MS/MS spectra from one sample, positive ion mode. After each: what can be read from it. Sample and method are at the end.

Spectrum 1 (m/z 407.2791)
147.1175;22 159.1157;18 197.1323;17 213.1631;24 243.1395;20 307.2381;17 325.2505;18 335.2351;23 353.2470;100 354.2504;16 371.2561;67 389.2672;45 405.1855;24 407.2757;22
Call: Composition C24H39O5+; not identified further. Likely class: Steroids and steroid derivatives. tR 227 s.

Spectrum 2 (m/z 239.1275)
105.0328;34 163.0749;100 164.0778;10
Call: Ion C13H19O4+, likely [M+H]+ of C13H18O4; structure open. tR 228 s.
Candidates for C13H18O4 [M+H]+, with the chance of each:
- 1-(2-hydroxypropoxy)propan-2-yl benzoate, CC(O)COCC(C)OC(=O)c1ccccc1, p=0.30
- 3-(3-hydroxypropoxy)propyl benzoate, O=C(OCCCOCCCO)c1ccccc1, p=0.12
- 2-(2-hydroxypropoxy)propyl benzoate, CC(O)COC(C)COC(=O)c1ccccc1, p=0.06
- 1-(1-hydroxypropan-2-yloxy)propan-2-yl benzoate, CC(CO)OCC(C)OC(=O)c1ccccc1, p=0.06
- 2-(1-hydroxypropan-2-yloxy)propyl benzoate, CC(CO)OC(C)COC(=O)c1ccccc1, p=0.03
- not listed, p=0.43

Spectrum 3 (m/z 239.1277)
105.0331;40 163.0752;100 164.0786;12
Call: Ion C13H19O4+, likely [M+H]+ of C13H18O4; structure open. tR 229 s.
Candidates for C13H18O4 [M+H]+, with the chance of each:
- 1-(2-hydroxypropoxy)propan-2-yl benzoate, CC(O)COCC(C)OC(=O)c1ccccc1, p=0.19
- 1-(1-hydroxypropan-2-yloxy)propan-2-yl benzoate, CC(CO)OCC(C)OC(=O)c1ccccc1, p=0.09
- 2-(2-hydroxypropoxy)propyl benzoate, CC(O)COC(C)COC(=O)c1ccccc1, p=0.08
- 3-(3-hydroxypropoxy)propyl benzoate, O=C(OCCCOCCCO)c1ccccc1, p=0.06
- 2-(1-hydroxypropan-2-yloxy)propyl benzoate, CC(CO)OC(C)COC(=O)c1ccccc1, p=0.04
- not listed, p=0.54

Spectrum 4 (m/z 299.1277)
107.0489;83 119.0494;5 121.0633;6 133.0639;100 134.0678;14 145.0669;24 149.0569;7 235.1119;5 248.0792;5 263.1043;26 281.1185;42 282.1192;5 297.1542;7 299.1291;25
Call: Putatively Enterolactone (C18H18O4, [M+H]+): C(c1cccc(O)c1)C1COC(=O)C1Cc1cccc(O)c1. tR 229 s.

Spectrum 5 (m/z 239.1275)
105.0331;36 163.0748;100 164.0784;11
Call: Ion C13H19O4+, likely [M+H]+ of C13H18O4; structure open. tR 234 s.
Candidates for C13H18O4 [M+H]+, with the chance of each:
- 1-(2-hydroxypropoxy)propan-2-yl benzoate, CC(O)COCC(C)OC(=O)c1ccccc1, p=0.30
- 3-(3-hydroxypropoxy)propyl benzoate, O=C(OCCCOCCCO)c1ccccc1, p=0.12
- 2-(2-hydroxypropoxy)propyl benzoate, CC(O)COC(C)COC(=O)c1ccccc1, p=0.06
- 1-(1-hydroxypropan-2-yloxy)propan-2-yl benzoate, CC(CO)OCC(C)OC(=O)c1ccccc1, p=0.06
- 2-(1-hydroxypropan-2-yloxy)propyl benzoate, CC(CO)OC(C)COC(=O)c1ccccc1, p=0.03
- not listed, p=0.43

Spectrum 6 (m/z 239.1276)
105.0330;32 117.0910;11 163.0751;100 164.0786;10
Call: Ion C13H19O4+, likely [M+H]+ of C13H18O4; structure open. tR 238 s.
Candidates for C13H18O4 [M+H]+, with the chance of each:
- 1-(2-hydroxypropoxy)propan-2-yl benzoate, CC(O)COCC(C)OC(=O)c1ccccc1, p=0.30
- 3-(3-hydroxypropoxy)propyl benzoate, O=C(OCCCOCCCO)c1ccccc1, p=0.12
- 2-(2-hydroxypropoxy)propyl benzoate, CC(O)COC(C)COC(=O)c1ccccc1, p=0.06
- 1-(1-hydroxypropan-2-yloxy)propan-2-yl benzoate, CC(CO)OCC(C)OC(=O)c1ccccc1, p=0.06
- 2-(1-hydroxypropan-2-yloxy)propyl benzoate, CC(CO)OC(C)COC(=O)c1ccccc1, p=0.03
- not listed, p=0.43

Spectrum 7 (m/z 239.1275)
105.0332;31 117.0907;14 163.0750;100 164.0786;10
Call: Ion C13H19O4+, likely [M+H]+ of C13H18O4; structure open. Likely class: Benzene and substituted derivatives. tR 239 s.
Candidates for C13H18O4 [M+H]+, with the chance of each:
- 1-(2-hydroxypropoxy)propan-2-yl benzoate, CC(O)COCC(C)OC(=O)c1ccccc1, p=0.30
- 3-(3-hydroxypropoxy)propyl benzoate, O=C(OCCCOCCCO)c1ccccc1, p=0.12
- 2-(2-hydroxypropoxy)propyl benzoate, CC(O)COC(C)COC(=O)c1ccccc1, p=0.06
- 1-(1-hydroxypropan-2-yloxy)propan-2-yl benzoate, CC(CO)OCC(C)OC(=O)c1ccccc1, p=0.06
- 2-(1-hydroxypropan-2-yloxy)propyl benzoate, CC(CO)OC(C)COC(=O)c1ccccc1, p=0.03
- not listed, p=0.43

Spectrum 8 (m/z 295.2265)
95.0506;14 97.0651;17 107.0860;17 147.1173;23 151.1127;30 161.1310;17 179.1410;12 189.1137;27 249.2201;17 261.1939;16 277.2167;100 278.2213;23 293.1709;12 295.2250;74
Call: Composition C18H31O3+; not identified further. tR 243 s.

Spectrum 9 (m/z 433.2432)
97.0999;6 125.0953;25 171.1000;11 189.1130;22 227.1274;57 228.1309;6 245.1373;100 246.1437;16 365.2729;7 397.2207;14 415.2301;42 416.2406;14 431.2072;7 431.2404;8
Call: Best ion formula, uncertain: C21H37O9+. tR 249 s.

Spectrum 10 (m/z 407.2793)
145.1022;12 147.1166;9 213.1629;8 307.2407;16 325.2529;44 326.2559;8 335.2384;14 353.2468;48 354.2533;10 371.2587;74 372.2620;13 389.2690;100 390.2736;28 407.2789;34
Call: Neutral losses: H2O (water) to 389.2690, H4O2 (two waters) to 371.2587. Formula C24H38O5, ion [M+H]+. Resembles 3-alpha-7-beta-12-keto (CC(CCC(=O)O)C1CCC2C3C(O)CC4CC(O)CCC4(C)C3CC(=O)C12C) but not peak for peak; possibly an isomer. tR 250 s.

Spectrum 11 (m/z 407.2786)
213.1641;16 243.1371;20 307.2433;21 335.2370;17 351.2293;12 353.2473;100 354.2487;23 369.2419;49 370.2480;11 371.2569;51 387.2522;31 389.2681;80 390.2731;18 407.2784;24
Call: Composition C24H39O5+; not identified further. tR 254 s.

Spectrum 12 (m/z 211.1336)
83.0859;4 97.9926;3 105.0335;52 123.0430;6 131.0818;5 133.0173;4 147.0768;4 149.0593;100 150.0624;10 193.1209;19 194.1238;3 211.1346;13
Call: Ion C12H19O3+, likely [M+H]+ of C12H18O3; structure open. tR 255 s.

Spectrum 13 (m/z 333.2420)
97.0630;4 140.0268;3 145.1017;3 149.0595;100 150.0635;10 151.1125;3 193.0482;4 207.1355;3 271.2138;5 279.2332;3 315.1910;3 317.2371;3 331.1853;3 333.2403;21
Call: Composition C21H33O3+; not identified further. tR 259 s.

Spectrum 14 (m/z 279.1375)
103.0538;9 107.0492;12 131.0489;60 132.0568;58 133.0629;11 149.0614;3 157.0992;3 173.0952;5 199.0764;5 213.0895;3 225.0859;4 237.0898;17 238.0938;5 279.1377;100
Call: Peaks explained: 237.0898 C16H13O2+, 131.0489 C9H7O+, 107.0492 C7H7O+, 103.0538 C8H7+. Composition C19H19O2+; not identified further. tR 268 s.

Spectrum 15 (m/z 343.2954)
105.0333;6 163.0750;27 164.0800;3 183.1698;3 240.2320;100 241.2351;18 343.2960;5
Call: Composition C19H39N2O3+; not identified further. tR 269 s.

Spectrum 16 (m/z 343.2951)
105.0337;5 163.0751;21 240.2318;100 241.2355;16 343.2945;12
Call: Composition C19H39N2O3+; not identified further. tR 270 s.

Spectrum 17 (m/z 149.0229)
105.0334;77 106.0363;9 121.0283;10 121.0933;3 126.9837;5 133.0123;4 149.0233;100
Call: Composition C8H5O3+; not identified further. tR 273 s.

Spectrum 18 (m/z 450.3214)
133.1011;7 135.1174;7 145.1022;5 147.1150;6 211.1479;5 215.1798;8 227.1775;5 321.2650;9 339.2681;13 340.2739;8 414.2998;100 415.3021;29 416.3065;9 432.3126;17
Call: [M+H]+ of C26H43NO5: Glycoursodeoxycholic acid, CC(CCC(=O)NCC(=O)O)C1CCC2C3C(O)CC4CC(O)CCC4(C)C3CCC12C, or an isomer much like it. tR 282 s.

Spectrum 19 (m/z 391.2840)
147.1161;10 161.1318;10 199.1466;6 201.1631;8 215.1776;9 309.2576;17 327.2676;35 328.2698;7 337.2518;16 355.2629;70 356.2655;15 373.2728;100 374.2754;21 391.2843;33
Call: C24H38O4, [M+H]+: 12-Ketolithocholic acid or an isomer (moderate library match). CC(CCC(=O)O)C1CCC2C3CCC4CC(O)CCC4(C)C3CC(=O)C12C. tR 284 s.

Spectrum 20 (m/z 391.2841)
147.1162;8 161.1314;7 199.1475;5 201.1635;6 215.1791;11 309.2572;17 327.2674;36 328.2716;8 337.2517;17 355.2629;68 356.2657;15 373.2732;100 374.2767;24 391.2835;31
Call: C24H38O4, [M+H]+: 12-Ketolithocholic acid or an isomer (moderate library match). CC(CCC(=O)O)C1CCC2C3CCC4CC(O)CCC4(C)C3CC(=O)C12C. tR 285 s.

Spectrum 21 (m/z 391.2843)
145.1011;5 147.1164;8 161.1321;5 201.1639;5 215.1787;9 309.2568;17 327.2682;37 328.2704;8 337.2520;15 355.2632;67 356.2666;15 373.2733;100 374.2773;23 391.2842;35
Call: Composition C24H39O4+; not identified further. tR 286 s.

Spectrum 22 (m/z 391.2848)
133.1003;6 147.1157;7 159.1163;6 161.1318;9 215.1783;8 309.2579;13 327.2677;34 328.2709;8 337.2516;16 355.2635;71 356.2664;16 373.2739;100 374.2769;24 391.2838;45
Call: Composition C24H39O4+; not identified further. tR 287 s.

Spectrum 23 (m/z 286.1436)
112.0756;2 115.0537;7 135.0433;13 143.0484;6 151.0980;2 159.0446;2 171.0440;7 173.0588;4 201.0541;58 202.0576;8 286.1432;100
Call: [M+H]+ of Piperine (C17H19NO3); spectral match. O=C(C=CC=Cc1ccc2c(c1)OCO2)N1CCCCC1. tR 288 s.

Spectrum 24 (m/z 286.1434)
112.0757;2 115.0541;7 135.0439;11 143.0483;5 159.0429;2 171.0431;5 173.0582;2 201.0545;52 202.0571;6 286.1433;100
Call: [M+H]+ of Piperine (C17H19NO3); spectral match. O=C(C=CC=Cc1ccc2c(c1)OCO2)N1CCCCC1. tR 290 s.

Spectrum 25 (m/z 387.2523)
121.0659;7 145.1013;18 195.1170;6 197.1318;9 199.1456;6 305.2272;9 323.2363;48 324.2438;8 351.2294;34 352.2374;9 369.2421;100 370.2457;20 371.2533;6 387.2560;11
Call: Ion C24H35O4+, likely [M+H]+ of C24H34O4; structure open. Likely class: Steroids and steroid derivatives. tR 290 s.
Candidates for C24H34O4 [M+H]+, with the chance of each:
- 3,12-Dioxochol-4-en-24-oic Acid, CC(CCC(=O)O)C1CCC2C3CCC4=CC(=O)CCC4(C)C3CC(=O)C12C, p=0.40
- CC12CCC(=O)C=C1CCC1C2CCC2(C)C1C1CCC1C2(O)CCC(=O)O, p=0.03
- not listed, p=0.57

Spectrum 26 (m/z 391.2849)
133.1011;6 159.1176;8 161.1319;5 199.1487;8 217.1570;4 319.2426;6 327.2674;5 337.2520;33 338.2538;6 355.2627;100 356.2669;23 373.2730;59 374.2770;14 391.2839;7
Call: Main product ions: 373.2730 C24H37O3+, 355.2627 C24H35O2+, 337.2520 C24H33O+, 133.1011 C10H13+. Composition C24H39O4+; not identified further. May be an in-source fragment. tR 293 s.

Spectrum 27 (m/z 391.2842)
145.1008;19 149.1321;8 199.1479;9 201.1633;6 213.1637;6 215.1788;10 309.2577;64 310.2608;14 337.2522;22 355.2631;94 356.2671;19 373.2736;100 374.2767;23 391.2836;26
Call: [M+H]+, C24H38O4, CC(CCC(=O)O)C1CCC2C3CCC4CC(O)CCC4(C)C3CC(=O)C12C, 12-Ketolithocholic acid [level 2]. tR 296 s.

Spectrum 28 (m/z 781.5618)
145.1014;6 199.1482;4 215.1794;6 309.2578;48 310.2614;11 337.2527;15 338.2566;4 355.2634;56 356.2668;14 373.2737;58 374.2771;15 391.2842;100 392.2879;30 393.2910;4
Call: Main product ions: 391.2842 C24H39O4+, 373.2737 C24H37O3+, 355.2634 C24H35O2+. Composition C48H77O8+; not identified further. tR 296 s.

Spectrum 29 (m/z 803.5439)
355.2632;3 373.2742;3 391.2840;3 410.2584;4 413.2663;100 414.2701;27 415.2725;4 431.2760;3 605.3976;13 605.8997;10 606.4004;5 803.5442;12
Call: Composition C48H76NaO8+; not identified further. Likely class: Steroids and steroid derivatives. tR 296 s.

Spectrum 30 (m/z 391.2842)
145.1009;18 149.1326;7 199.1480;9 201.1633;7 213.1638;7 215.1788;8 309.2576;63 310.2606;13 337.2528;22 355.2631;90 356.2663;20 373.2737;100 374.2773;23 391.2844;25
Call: Neutral losses: H2O (water) to 373.2737, H4O2 (two waters) to 355.2631. [M+H]+, C24H38O4, CC(CCC(=O)O)C1CCC2C3CCC4CC(O)CCC4(C)C3CC(=O)C12C, 12-Ketolithocholic acid [level 2]. tR 296 s.

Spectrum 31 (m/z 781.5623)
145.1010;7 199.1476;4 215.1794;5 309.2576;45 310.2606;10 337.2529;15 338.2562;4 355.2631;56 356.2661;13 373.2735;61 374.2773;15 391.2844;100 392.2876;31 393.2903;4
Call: Composition C48H77O8+; not identified further. tR 297 s.

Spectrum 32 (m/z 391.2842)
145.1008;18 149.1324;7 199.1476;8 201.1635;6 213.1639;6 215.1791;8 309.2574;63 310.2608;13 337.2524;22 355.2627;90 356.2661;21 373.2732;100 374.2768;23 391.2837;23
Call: Neutral losses: H2O (water) to 373.2732, H4O2 (two waters) to 355.2627. C24H38O4, seen as [M+H]+. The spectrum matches 12-Ketolithocholic acid, CC(CCC(=O)O)C1CCC2C3CCC4CC(O)CCC4(C)C3CC(=O)C12C (MSI level 2). tR 297 s.

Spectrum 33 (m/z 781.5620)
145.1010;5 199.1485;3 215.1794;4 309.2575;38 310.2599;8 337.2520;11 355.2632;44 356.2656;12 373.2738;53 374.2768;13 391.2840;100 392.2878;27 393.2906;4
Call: Composition C48H77O8+; not identified further. Likely class: Steroids and steroid derivatives. tR 297 s.

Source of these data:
Sample origin: Homo sapiens
Instrument: maXis
Sample metadata: material: feces
Project: Danone fermentation study
